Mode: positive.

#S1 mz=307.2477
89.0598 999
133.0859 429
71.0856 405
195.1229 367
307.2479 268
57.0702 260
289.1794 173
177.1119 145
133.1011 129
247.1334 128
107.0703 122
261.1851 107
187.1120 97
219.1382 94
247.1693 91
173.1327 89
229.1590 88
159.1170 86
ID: Ion C16H35O5+, likely [M+H]+ of C16H34O5; structure open. Likely class: Organooxygen compounds. Estimated probability 0.98. Observed at 18.9 min.
Assigned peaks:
m/z 57.0702 C4H9+
m/z 71.0856 C5H11+
m/z 89.0598 C4H9O2+
m/z 107.0703 C4H11O3+
m/z 133.0859 C6H13O3+
m/z 133.1011 C10H13+
m/z 159.1170 C12H15+
m/z 177.1119 C8H17O4+
m/z 195.1229 C8H19O5+
m/z 307.2479 precursor
Possible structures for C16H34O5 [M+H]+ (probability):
CCCCCCCCOCCOCCOCCOCCO, p=0.18
something else, p=0.82

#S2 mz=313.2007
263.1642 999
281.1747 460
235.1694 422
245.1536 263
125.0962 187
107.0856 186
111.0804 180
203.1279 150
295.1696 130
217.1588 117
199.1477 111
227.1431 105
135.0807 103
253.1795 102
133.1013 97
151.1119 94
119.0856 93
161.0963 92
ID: Ion formula C17H29O5+; adduct and structure open. Estimated probability 1.00. Observed at 18.6 min.
Assigned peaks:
m/z 107.0856 C8H11+
m/z 111.0804 C7H11O+
m/z 119.0856 C9H11+
m/z 125.0962 C8H13O+
m/z 133.1013 C10H13+
m/z 135.0807 C9H11O+
m/z 151.1119 C10H15O+
m/z 161.0963 C11H13O+
m/z 199.1477 C15H19+
m/z 203.1279 C10H19O4+
m/z 217.1588 C15H21O+ loss of C2H8O4
m/z 227.1431 C16H19O+ loss of CH10O4
m/z 235.1694 C15H23O2+ loss of C2H6O3
m/z 245.1536 C16H21O2+ loss of CH8O3
m/z 253.1795 C15H25O3+ loss of C2H4O2
m/z 263.1642 C16H23O3+ loss of CH6O2
m/z 281.1747 C16H25O4+ loss of CH4O

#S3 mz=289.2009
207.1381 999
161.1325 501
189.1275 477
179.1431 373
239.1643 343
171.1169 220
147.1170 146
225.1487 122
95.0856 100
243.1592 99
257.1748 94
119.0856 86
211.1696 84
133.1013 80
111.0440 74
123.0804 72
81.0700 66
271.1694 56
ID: Ion C15H29O5+, likely [M+H]+ of C15H28O5; structure open. Estimated probability 0.99. Observed at 18.9 min.
Assigned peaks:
m/z 81.0700 C6H9+
m/z 95.0856 C7H11+
m/z 111.0440 C6H7O2+
m/z 119.0856 C9H11+
m/z 123.0804 C8H11O+
m/z 133.1013 C10H13+
m/z 147.1170 C11H15+
m/z 161.1325 C12H17+
m/z 171.1169 C13H15+
m/z 179.1431 C12H19O+
m/z 189.1275 C13H17O+
m/z 207.1381 C13H19O2+ loss of C2H10O3
m/z 211.1696 C13H23O2+ loss of C2H6O3
m/z 225.1487 C13H21O3+ loss of C2H8O2
m/z 239.1643 C14H23O3+ loss of CH6O2
m/z 243.1592 C13H23O4+ loss of C2H6O
m/z 257.1748 C14H25O4+ loss of CH4O

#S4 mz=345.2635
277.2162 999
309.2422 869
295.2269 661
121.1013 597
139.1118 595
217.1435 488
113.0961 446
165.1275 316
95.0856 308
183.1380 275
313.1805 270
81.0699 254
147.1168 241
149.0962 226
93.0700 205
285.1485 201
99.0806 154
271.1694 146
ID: Ion C19H37O5+, likely [M+H]+ of C19H36O5; structure open. Estimated probability 0.93. Observed at 18.9 min.
Assigned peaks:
m/z 81.0699 C6H9+
m/z 93.0700 C7H9+
m/z 95.0856 C7H11+
m/z 99.0806 C6H11O+
m/z 113.0961 C7H13O+
m/z 121.1013 C9H13+
m/z 139.1118 C9H15O+
m/z 147.1168 C11H15+
m/z 149.0962 C10H13O+
m/z 165.1275 C11H17O+
m/z 183.1380 C11H19O2+
m/z 217.1435 C11H21O4+
m/z 277.2162 C18H29O2+ loss of CH8O3
m/z 295.2269 C18H31O3+ loss of CH6O2
m/z 309.2422 C19H33O3+ loss of 2 H2O

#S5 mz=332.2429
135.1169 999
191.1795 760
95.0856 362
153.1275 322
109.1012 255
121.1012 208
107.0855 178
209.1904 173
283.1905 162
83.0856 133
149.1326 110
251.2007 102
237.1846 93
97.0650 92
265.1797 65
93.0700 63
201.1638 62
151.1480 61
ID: Ion formula C17H34NO5+; adduct and structure open. Estimated probability 1.00. Observed at 19.0 min.
Assigned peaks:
m/z 83.0856 C6H11+
m/z 93.0700 C7H9+
m/z 95.0856 C7H11+
m/z 97.0650 C6H9O+
m/z 107.0855 C8H11+
m/z 109.1012 C8H13+
m/z 121.1012 C9H13+
m/z 135.1169 C10H15+
m/z 149.1326 C11H17+
m/z 151.1480 C11H19+
m/z 153.1275 C10H17O+
m/z 191.1795 C14H23+
m/z 201.1638 C15H21+
m/z 209.1904 C14H25O+
m/z 237.1846 C15H25O2+ loss of C2H9NO3
m/z 251.2007 C16H27O2+ loss of CH7NO3
m/z 265.1797 C16H25O3+ loss of CH9NO2
m/z 283.1905 C16H27O4+ loss of CH7NO

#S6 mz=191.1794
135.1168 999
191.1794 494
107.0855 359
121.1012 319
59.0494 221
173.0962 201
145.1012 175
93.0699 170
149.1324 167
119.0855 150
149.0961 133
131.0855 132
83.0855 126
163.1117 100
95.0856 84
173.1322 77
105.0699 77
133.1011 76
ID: Ion formula C14H23+; adduct and structure open. Estimated probability 1.00. Observed at 18.6 min.
Assigned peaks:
m/z 83.0855 C6H11+
m/z 93.0699 C7H9+ loss of C7H14
m/z 95.0856 C7H11+ loss of C7H12
m/z 105.0699 C8H9+ loss of C6H14
m/z 107.0855 C8H11+ loss of C6H12
m/z 119.0855 C9H11+ loss of C5H12
m/z 121.1012 C9H13+ loss of C5H10
m/z 133.1011 C10H13+ loss of C4H10
m/z 135.1168 C10H15+ loss of C4H8
m/z 149.1324 C11H17+ loss of C3H6
m/z 191.1794 precursor

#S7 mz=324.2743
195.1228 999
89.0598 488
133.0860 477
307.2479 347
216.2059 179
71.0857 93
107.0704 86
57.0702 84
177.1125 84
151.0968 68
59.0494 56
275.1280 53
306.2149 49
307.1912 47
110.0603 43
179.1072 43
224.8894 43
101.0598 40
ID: Ion C16H38NO5+, likely [M+NH4]+ of C16H34O5; structure open. Likely class: Organooxygen compounds. Estimated probability 0.98. Observed at 18.8 min.
Assigned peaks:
m/z 57.0702 C4H9+
m/z 59.0494 C3H7O+
m/z 71.0857 C5H11+
m/z 89.0598 C4H9O2+
m/z 101.0598 C5H9O2+
m/z 107.0704 C4H11O3+
m/z 133.0860 C6H13O3+
m/z 151.0968 C6H15O4+
m/z 177.1125 C8H17O4+
m/z 195.1228 C8H19O5+
m/z 307.2479 C16H35O5+ loss of NH3
Possible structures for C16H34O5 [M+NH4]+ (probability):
CCCCCCCCOCCOCCOCCOCCO, p=0.39
something else, p=0.61

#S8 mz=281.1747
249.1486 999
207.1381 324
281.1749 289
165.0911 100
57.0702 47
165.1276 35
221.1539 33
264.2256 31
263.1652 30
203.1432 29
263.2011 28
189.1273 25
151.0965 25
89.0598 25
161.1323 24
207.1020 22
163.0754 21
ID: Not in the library, but it fragments like Methyl jasmonate (CCC=CCC1C(=O)CCC1CC(=O)OC) offset by +56.0262 = +C3H4O. Likely C16H24O4, observed as [M+H]+. Treat the relationship as a lead only. Observed at 18.8 min.
Assigned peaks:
m/z 57.0702 C4H9+
m/z 161.1323 C12H17+
m/z 165.0911 C10H13O2+
m/z 165.1276 C11H17O+
m/z 189.1273 C13H17O+ loss of C3H8O3
m/z 203.1432 C14H19O+ loss of C2H6O3
m/z 207.1020 C12H15O3+ loss of C4H10O
m/z 207.1381 C13H19O2+ loss of C3H6O2
m/z 221.1539 C14H21O2+ loss of C2H4O2
m/z 249.1486 C15H21O3+ loss of CH4O
m/z 263.1652 C16H23O3+ loss of H2O
m/z 281.1749 precursor

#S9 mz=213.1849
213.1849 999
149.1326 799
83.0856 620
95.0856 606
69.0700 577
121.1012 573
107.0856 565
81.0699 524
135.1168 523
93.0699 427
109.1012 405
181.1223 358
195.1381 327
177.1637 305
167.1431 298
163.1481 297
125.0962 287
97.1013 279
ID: Ion formula C13H25O2+; adduct and structure open. Estimated probability 1.00. Observed at 18.7 min.
Assigned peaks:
m/z 69.0700 C5H9+
m/z 81.0699 C6H9+
m/z 83.0856 C6H11+
m/z 93.0699 C7H9+
m/z 95.0856 C7H11+
m/z 97.1013 C7H13+
m/z 107.0856 C8H11+
m/z 109.1012 C8H13+
m/z 125.0962 C8H13O+ loss of C5H12O
m/z 135.1168 C10H15+ loss of C3H10O2
m/z 149.1326 C11H17+ loss of C2H8O2
m/z 163.1481 C12H19+ loss of CH6O2
m/z 167.1431 C11H19O+ loss of C2H6O
m/z 177.1637 C13H21+ loss of 2 H2O
m/z 213.1849 precursor

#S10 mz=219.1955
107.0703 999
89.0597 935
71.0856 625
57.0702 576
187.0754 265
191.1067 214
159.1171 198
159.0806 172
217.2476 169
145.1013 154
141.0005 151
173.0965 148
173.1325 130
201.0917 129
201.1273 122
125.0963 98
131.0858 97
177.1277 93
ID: Ion C12H27O3+, likely [M+H]+ of C12H26O3; structure open. Estimated probability 0.97. Observed at 18.7 min.
Assigned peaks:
m/z 57.0702 C4H9+
m/z 71.0856 C5H11+
m/z 107.0703 C4H11O3+

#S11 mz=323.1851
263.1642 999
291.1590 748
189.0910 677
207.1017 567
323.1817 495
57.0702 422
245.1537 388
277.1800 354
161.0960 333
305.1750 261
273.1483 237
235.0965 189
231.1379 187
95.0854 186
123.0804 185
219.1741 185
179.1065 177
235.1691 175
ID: Ion formula C18H27O5+; adduct and structure open. Estimated probability 1.00. Observed at 18.7 min.
Assigned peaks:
m/z 57.0702 C4H9+
m/z 95.0854 C7H11+
m/z 123.0804 C8H11O+
m/z 161.0960 C11H13O+
m/z 179.1065 C11H15O2+
m/z 189.0910 C12H13O2+
m/z 207.1017 C12H15O3+
m/z 219.1741 C15H23O+
m/z 231.1379 C15H19O2+ loss of C3H8O3
m/z 235.0965 C13H15O4+ loss of C5H12O
m/z 235.1691 C15H23O2+ loss of C3H4O3
m/z 245.1537 C16H21O2+ loss of C2H6O3
m/z 263.1642 C16H23O3+ loss of C2H4O2
m/z 273.1483 C17H21O3+ loss of CH6O2
m/z 277.1800 C17H25O3+ loss of CH2O2
m/z 291.1590 C17H23O4+ loss of CH4O
m/z 305.1750 C18H25O4+ loss of H2O
m/z 323.1817 precursor

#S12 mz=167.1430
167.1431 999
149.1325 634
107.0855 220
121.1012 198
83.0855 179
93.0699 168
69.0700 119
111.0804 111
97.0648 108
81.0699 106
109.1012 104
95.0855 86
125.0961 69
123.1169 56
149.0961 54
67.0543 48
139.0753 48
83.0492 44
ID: Ion formula C11H19O+; adduct and structure open. Estimated probability 1.00. Possibly an in-source product of S9. Observed at 18.8 min.
Assigned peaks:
m/z 67.0543 C5H7+
m/z 69.0700 C5H9+ loss of C6H10O
m/z 81.0699 C6H9+ loss of C5H10O
m/z 83.0492 C5H7O+ loss of C6H12
m/z 83.0855 C6H11+ loss of C5H8O
m/z 93.0699 C7H9+ loss of C4H10O
m/z 95.0855 C7H11+ loss of C4H8O
m/z 97.0648 C6H9O+ loss of C5H10
m/z 107.0855 C8H11+ loss of C3H8O
m/z 109.1012 C8H13+ loss of C3H6O
m/z 111.0804 C7H11O+ loss of C4H8
m/z 121.1012 C9H13+ loss of C2H6O
m/z 123.1169 C9H15+ loss of C2H4O
m/z 125.0961 C8H13O+ loss of C3H6
m/z 149.1325 C11H17+ loss of H2O
m/z 167.1431 precursor

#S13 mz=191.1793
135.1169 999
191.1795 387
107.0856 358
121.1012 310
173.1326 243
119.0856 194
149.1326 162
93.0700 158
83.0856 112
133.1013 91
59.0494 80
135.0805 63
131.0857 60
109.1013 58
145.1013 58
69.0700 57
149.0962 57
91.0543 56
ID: Ion formula C14H23+; adduct and structure open. Estimated probability 1.00. Observed at 19.0 min.
Assigned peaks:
m/z 69.0700 C5H9+
m/z 83.0856 C6H11+
m/z 91.0543 C7H7+
m/z 93.0700 C7H9+ loss of C7H14
m/z 107.0856 C8H11+ loss of C6H12
m/z 109.1013 C8H13+ loss of C6H10
m/z 119.0856 C9H11+ loss of C5H12
m/z 121.1012 C9H13+ loss of C5H10
m/z 133.1013 C10H13+ loss of C4H10
m/z 135.1169 C10H15+ loss of C4H8
m/z 149.1326 C11H17+ loss of C3H6
m/z 191.1795 precursor

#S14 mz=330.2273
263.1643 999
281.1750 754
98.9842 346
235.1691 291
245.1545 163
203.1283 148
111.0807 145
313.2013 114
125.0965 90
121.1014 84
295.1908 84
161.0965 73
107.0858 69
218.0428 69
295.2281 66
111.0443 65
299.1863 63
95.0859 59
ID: Ion C17H32NO5+, likely [M+NH4]+ of C17H28O5; structure open. Estimated probability 0.96. Observed at 18.6 min.
Assigned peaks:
m/z 95.0859 C7H11+
m/z 107.0858 C8H11+
m/z 111.0443 C6H7O2+
m/z 111.0807 C7H11O+
m/z 121.1014 C9H13+
m/z 125.0965 C8H13O+
m/z 161.0965 C11H13O+
m/z 203.1283 C10H19O4+
m/z 235.1691 C15H23O2+ loss of C2H9NO3
m/z 245.1545 C16H21O2+ loss of CH11NO3
m/z 263.1643 C16H23O3+ loss of CH9NO2
m/z 281.1750 C16H25O4+ loss of CH7NO
m/z 295.1908 C17H27O4+ loss of H2O + NH3
m/z 299.1863 C16H27O5+ loss of CH5N
m/z 313.2013 C17H29O5+ loss of NH3

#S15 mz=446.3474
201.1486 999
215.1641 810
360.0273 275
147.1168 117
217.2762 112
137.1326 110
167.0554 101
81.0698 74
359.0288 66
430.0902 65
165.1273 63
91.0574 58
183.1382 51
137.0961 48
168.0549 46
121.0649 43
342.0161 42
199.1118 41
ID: Ion C24H48NO6+, likely [2M+NH4]+ of C12H22O3; structure open. Likely class: Fatty Acyls. Another ion of the same compound would help confirm this. Estimated probability 0.92. Observed at 18.8 min.
Assigned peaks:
m/z 81.0698 C6H9+
m/z 121.0649 C8H9O+
m/z 137.0961 C9H13O+
m/z 137.1326 C10H17+
m/z 147.1168 C11H15+
m/z 165.1273 C11H17O+
m/z 167.0554 C5H11O6+
m/z 183.1382 C11H19O2+
m/z 199.1118 C14H15O+
m/z 201.1486 C11H21O3+
m/z 215.1641 C12H23O3+

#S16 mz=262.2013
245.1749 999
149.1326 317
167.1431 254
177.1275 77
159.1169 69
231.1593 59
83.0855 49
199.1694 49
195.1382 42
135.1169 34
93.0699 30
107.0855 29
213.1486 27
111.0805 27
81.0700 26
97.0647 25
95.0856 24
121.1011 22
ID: Ion C13H28NO4+, likely [M+NH4]+ of C13H24O4; structure open. Estimated probability 0.95. Observed at 18.7 min.
Assigned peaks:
m/z 83.0855 C6H11+
m/z 149.1326 C11H17+
m/z 159.1169 C12H15+
m/z 167.1431 C11H19O+ loss of C2H9NO3
m/z 177.1275 C12H17O+ loss of CH11NO3
m/z 195.1382 C12H19O2+ loss of CH9NO2
m/z 199.1694 C12H23O2+ loss of CH5NO2
m/z 231.1593 C12H23O4+ loss of CH5N
m/z 245.1749 C13H25O4+ loss of NH3
Possible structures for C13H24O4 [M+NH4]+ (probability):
12-methoxy-12-oxododecanoic acid, COC(=O)CCCCCCCCCCC(=O)O, p=0.27
Brassylic acid, O=C(O)CCCCCCCCCCCC(=O)O, p=0.11
something else, p=0.62

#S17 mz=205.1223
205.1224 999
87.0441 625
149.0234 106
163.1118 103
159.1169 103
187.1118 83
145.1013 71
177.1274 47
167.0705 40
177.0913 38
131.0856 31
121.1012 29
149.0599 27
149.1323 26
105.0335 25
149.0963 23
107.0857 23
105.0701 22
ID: Ion formula C13H17O2+; adduct and structure open. Estimated probability 0.99. Observed at 18.9 min.
Assigned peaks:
m/z 87.0441 C4H7O2+
m/z 121.1012 C9H13+ loss of C4H4O2
m/z 131.0856 C10H11+ loss of C3H6O2
m/z 145.1013 C11H13+ loss of C2H4O2
m/z 149.0599 C9H9O2+ loss of C4H8
m/z 149.1323 C11H17+ loss of C2O2
m/z 159.1169 C12H15+ loss of CH2O2
m/z 163.1118 C11H15O+ loss of C2H2O
m/z 177.0913 C11H13O2+ loss of C2H4
m/z 177.1274 C12H17O+ loss of CO
m/z 187.1118 C13H15O+ loss of H2O
m/z 205.1224 precursor

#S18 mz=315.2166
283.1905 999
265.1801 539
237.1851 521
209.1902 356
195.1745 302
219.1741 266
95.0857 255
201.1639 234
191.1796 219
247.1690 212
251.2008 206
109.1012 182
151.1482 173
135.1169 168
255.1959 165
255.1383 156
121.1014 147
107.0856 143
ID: Ion C17H31O5+, likely [M+H]+ of C17H30O5; structure open. Estimated probability 0.96. Observed at 18.9 min.
Assigned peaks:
m/z 95.0857 C7H11+
m/z 107.0856 C8H11+
m/z 109.1012 C8H13+
m/z 121.1014 C9H13+
m/z 135.1169 C10H15+
m/z 151.1482 C11H19+
m/z 191.1796 C14H23+
m/z 195.1745 C13H23O+
m/z 201.1639 C15H21+
m/z 209.1902 C14H25O+
m/z 219.1741 C15H23O+ loss of C2H8O4
m/z 237.1851 C15H25O2+ loss of C2H6O3
m/z 247.1690 C16H23O2+ loss of CH8O3
m/z 251.2008 C16H27O2+ loss of CH2O2 + H2O
m/z 255.1959 C15H27O3+ loss of C2H4O2
m/z 265.1801 C16H25O3+ loss of CH6O2
m/z 283.1905 C16H27O4+ loss of CH4O

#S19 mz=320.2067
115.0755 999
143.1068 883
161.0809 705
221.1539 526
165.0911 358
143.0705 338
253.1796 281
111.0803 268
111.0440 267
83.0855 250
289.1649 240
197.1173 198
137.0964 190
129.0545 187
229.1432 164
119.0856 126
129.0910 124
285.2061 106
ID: Ion formula C15H30NO6+; adduct and structure open. Estimated probability 1.00. Observed at 18.9 min.
Assigned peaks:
m/z 83.0855 C6H11+
m/z 111.0440 C6H7O2+
m/z 111.0803 C7H11O+
m/z 115.0755 C6H11O2+
m/z 119.0856 C9H11+
m/z 129.0545 C6H9O3+
m/z 129.0910 C7H13O2+
m/z 137.0964 C9H13O+
m/z 143.0705 C7H11O3+
m/z 143.1068 C8H15O2+
m/z 161.0809 C7H13O4+
m/z 165.0911 C10H13O2+
m/z 221.1539 C14H21O2+ loss of CH9NO4
m/z 229.1432 C12H21O4+ loss of C3H9NO2
m/z 289.1649 C14H25O6+ loss of CH5N

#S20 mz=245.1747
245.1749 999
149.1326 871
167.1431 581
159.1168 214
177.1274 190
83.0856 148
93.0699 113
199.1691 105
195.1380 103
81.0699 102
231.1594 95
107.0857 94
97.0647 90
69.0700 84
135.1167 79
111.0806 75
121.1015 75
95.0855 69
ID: Ion formula C13H25O4+; adduct and structure open. Estimated probability 1.00. Co-elutes with S16, which gives this ion as a fragment: possibly formed in the source. Observed at 18.8 min.
Assigned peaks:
m/z 69.0700 C5H9+
m/z 81.0699 C6H9+
m/z 83.0856 C6H11+
m/z 93.0699 C7H9+
m/z 95.0855 C7H11+
m/z 97.0647 C6H9O+
m/z 107.0857 C8H11+
m/z 111.0806 C7H11O+
m/z 121.1015 C9H13+
m/z 135.1167 C10H15+
m/z 149.1326 C11H17+ loss of C2H8O4
m/z 159.1168 C12H15+ loss of CH10O4
m/z 167.1431 C11H19O+ loss of C2H6O3
m/z 177.1274 C12H17O+ loss of CH8O3
m/z 195.1380 C12H19O2+ loss of CH6O2
m/z 199.1691 C12H23O2+ loss of CH2O2
m/z 231.1594 C12H23O4+ loss of CH2
m/z 245.1749 precursor

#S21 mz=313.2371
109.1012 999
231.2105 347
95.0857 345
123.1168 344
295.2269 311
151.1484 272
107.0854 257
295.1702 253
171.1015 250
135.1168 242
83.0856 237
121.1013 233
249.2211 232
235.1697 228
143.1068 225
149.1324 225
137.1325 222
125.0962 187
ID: Ion C18H33O4+, likely [M+H]+ of C18H32O4; structure open. Estimated probability 0.79. Observed at 19.0 min.
Assigned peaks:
m/z 83.0856 C6H11+
m/z 95.0857 C7H11+
m/z 107.0854 C8H11+
m/z 109.1012 C8H13+
m/z 121.1013 C9H13+
m/z 123.1168 C9H15+
m/z 125.0962 C8H13O+
m/z 135.1168 C10H15+
m/z 137.1325 C10H17+
m/z 143.1068 C8H15O2+
m/z 149.1324 C11H17+
m/z 151.1484 C11H19+
m/z 171.1015 C9H15O3+
m/z 231.2105 C17H27+ loss of CH6O4
m/z 235.1697 C15H23O2+ loss of C3H10O2
m/z 249.2211 C17H29O+ loss of CH2O2 + H2O
m/z 295.2269 C18H31O3+ loss of H2O

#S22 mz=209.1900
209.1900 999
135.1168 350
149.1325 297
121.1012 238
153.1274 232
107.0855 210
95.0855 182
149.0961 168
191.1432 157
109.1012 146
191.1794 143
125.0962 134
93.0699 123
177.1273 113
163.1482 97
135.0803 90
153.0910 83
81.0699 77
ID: Ion formula C14H25O+; adduct and structure open. Estimated probability 1.00. Observed at 18.6 min.
Assigned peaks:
m/z 81.0699 C6H9+
m/z 93.0699 C7H9+
m/z 95.0855 C7H11+
m/z 107.0855 C8H11+
m/z 109.1012 C8H13+
m/z 121.1012 C9H13+ loss of C5H12O
m/z 125.0962 C8H13O+ loss of C6H12
m/z 135.1168 C10H15+ loss of C4H10O
m/z 149.1325 C11H17+ loss of C3H8O
m/z 153.1274 C10H17O+ loss of C4H8
m/z 163.1482 C12H19+ loss of C2H6O
m/z 191.1794 C14H23+ loss of H2O
m/z 209.1900 precursor

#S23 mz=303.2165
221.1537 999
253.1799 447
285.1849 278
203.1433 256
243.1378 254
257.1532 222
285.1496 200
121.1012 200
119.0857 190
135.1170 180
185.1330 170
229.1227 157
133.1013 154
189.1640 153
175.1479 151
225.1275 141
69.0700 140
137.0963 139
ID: Ion C16H31O5+, likely [M+H]+ of C16H30O5; structure open. Estimated probability 0.92. Observed at 18.7 min.
Assigned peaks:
m/z 69.0700 C5H9+
m/z 119.0857 C9H11+
m/z 121.1012 C9H13+
m/z 133.1013 C10H13+
m/z 135.1170 C10H15+
m/z 137.0963 C9H13O+
m/z 175.1479 C13H19+
m/z 185.1330 C14H17+
m/z 189.1640 C14H21+
m/z 203.1433 C14H19O+
m/z 221.1537 C14H21O2+ loss of C2H10O3
m/z 253.1799 C15H25O3+ loss of CH6O2

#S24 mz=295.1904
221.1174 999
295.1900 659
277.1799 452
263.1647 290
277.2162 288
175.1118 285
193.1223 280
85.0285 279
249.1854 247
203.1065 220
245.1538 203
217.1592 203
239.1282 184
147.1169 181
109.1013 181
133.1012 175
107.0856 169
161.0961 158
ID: Ion formula C17H27O4+; adduct and structure open. Estimated probability 0.99. Observed at 19.0 min.
Assigned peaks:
m/z 85.0285 C4H5O2+
m/z 107.0856 C8H11+
m/z 109.1013 C8H13+
m/z 133.1012 C10H13+
m/z 147.1169 C11H15+
m/z 161.0961 C11H13O+
m/z 175.1118 C12H15O+
m/z 193.1223 C12H17O2+
m/z 217.1592 C15H21O+ loss of C2H6O3
m/z 221.1174 C13H17O3+ loss of C4H10O
m/z 239.1282 C13H19O4+ loss of C4H8
m/z 245.1538 C16H21O2+ loss of CH6O2
m/z 249.1854 C16H25O2+ loss of CH2O2
m/z 263.1647 C16H23O3+ loss of CH4O
m/z 277.1799 C17H25O3+ loss of H2O
m/z 295.1900 precursor

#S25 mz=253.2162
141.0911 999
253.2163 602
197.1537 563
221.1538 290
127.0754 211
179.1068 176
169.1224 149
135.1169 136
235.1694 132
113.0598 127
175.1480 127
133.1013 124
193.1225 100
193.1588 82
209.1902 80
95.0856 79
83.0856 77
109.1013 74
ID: Ion formula C16H29O2+; adduct and structure open. Estimated probability 0.91. Observed at 19.0 min.
Assigned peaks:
m/z 83.0856 C6H11+
m/z 95.0856 C7H11+
m/z 109.1013 C8H13+
m/z 113.0598 C6H9O2+
m/z 127.0754 C7H11O2+
m/z 133.1013 C10H13+
m/z 135.1169 C10H15+
m/z 141.0911 C8H13O2+
m/z 169.1224 C10H17O2+ loss of C6H12
m/z 175.1480 C13H19+ loss of C3H10O2
m/z 193.1588 C13H21O+ loss of C3H8O
m/z 197.1537 C12H21O2+ loss of C4H8
m/z 209.1902 C14H25O+ loss of C2H4O
m/z 253.2163 precursor

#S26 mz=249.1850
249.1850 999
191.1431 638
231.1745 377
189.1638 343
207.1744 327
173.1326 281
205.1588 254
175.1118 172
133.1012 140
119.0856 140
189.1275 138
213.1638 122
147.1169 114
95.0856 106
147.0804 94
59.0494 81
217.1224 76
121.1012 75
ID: Ion formula C16H25O2+; adduct and structure open. Estimated probability 1.00. May be an in-source fragment of S24. Observed at 19.0 min.
Assigned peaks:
m/z 59.0494 C3H7O+
m/z 95.0856 C7H11+
m/z 119.0856 C9H11+
m/z 121.1012 C9H13+
m/z 133.1012 C10H13+
m/z 147.0804 C10H11O+
m/z 147.1169 C11H15+
m/z 173.1326 C13H17+ loss of C3H8O2
m/z 175.1118 C12H15O+ loss of C4H10O
m/z 189.1275 C13H17O+ loss of C3H8O
m/z 189.1638 C14H21+ loss of C2H4O2
m/z 191.1431 C13H19O+ loss of C3H6O
m/z 205.1588 C14H21O+ loss of C2H4O
m/z 207.1744 C14H23O+ loss of C2H2O
m/z 213.1638 C16H21+ loss of 2 H2O
m/z 231.1745 C16H23O+ loss of H2O
m/z 249.1850 precursor

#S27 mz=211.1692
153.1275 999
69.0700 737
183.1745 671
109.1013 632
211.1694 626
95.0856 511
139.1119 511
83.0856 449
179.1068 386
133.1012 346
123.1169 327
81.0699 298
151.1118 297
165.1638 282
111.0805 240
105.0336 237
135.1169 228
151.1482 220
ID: Ion formula C13H23O2+; adduct and structure open. Estimated probability 0.99. Observed at 18.9 min.
Assigned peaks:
m/z 69.0700 C5H9+
m/z 81.0699 C6H9+
m/z 83.0856 C6H11+
m/z 95.0856 C7H11+
m/z 109.1013 C8H13+
m/z 111.0805 C7H11O+
m/z 123.1169 C9H15+ loss of C4H8O2
m/z 133.1012 C10H13+ loss of C3H10O2
m/z 135.1169 C10H15+ loss of C3H8O2
m/z 139.1119 C9H15O+ loss of C4H8O
m/z 151.1118 C10H15O+ loss of C3H8O
m/z 151.1482 C11H19+ loss of C2H4O2
m/z 153.1275 C10H17O+ loss of C3H6O
m/z 165.1638 C12H21+ loss of CH2O2
m/z 183.1745 C12H23O+ loss of CO
m/z 211.1694 precursor

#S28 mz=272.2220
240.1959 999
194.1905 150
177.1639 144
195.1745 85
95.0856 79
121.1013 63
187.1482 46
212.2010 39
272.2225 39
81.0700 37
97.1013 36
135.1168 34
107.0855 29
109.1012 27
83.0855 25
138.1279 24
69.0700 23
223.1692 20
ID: Ion formula C15H30NO3+; adduct and structure open. Estimated probability 1.00. Observed at 18.8 min.
Assigned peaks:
m/z 95.0856 C7H11+
m/z 121.1013 C9H13+
m/z 177.1639 C13H21+ loss of C2H9NO3
m/z 187.1482 C14H19+ loss of CH11NO3
m/z 194.1905 C13H24N+ loss of C2H6O3
m/z 195.1745 C13H23O+ loss of C2H7NO2
m/z 240.1959 C14H26NO2+ loss of CH4O
m/z 272.2225 precursor

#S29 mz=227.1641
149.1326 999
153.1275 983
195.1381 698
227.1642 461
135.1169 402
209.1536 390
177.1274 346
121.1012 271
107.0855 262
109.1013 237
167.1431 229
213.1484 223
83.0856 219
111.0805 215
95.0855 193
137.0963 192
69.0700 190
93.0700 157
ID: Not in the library, but it fragments like Methyl jasmonate (CCC=CCC1C(=O)CCC1CC(=O)OC) offset by +2.0157 = +H2. Ion C13H23O3+, neutral C13H22O3. Reads as two more hydrogens (a reduced form). The scaffold is a hypothesis. Observed at 18.6 min.
Assigned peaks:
m/z 69.0700 C5H9+
m/z 83.0856 C6H11+
m/z 93.0700 C7H9+
m/z 95.0855 C7H11+
m/z 107.0855 C8H11+
m/z 109.1013 C8H13+
m/z 111.0805 C7H11O+
m/z 121.1012 C9H13+
m/z 135.1169 C10H15+ loss of C3H8O3
m/z 149.1326 C11H17+ loss of C2H6O3
m/z 153.1275 C10H17O+ loss of C3H6O2
m/z 167.1431 C11H19O+ loss of C2H4O2
m/z 177.1274 C12H17O+ loss of CH6O2
m/z 195.1381 C12H19O2+ loss of CH4O
m/z 209.1536 C13H21O2+ loss of H2O
m/z 227.1642 precursor

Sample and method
Source given for the study: environmental samples
Extract: PPL solid-phase extraction
Material: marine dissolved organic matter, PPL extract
Method: laboratory 24
Data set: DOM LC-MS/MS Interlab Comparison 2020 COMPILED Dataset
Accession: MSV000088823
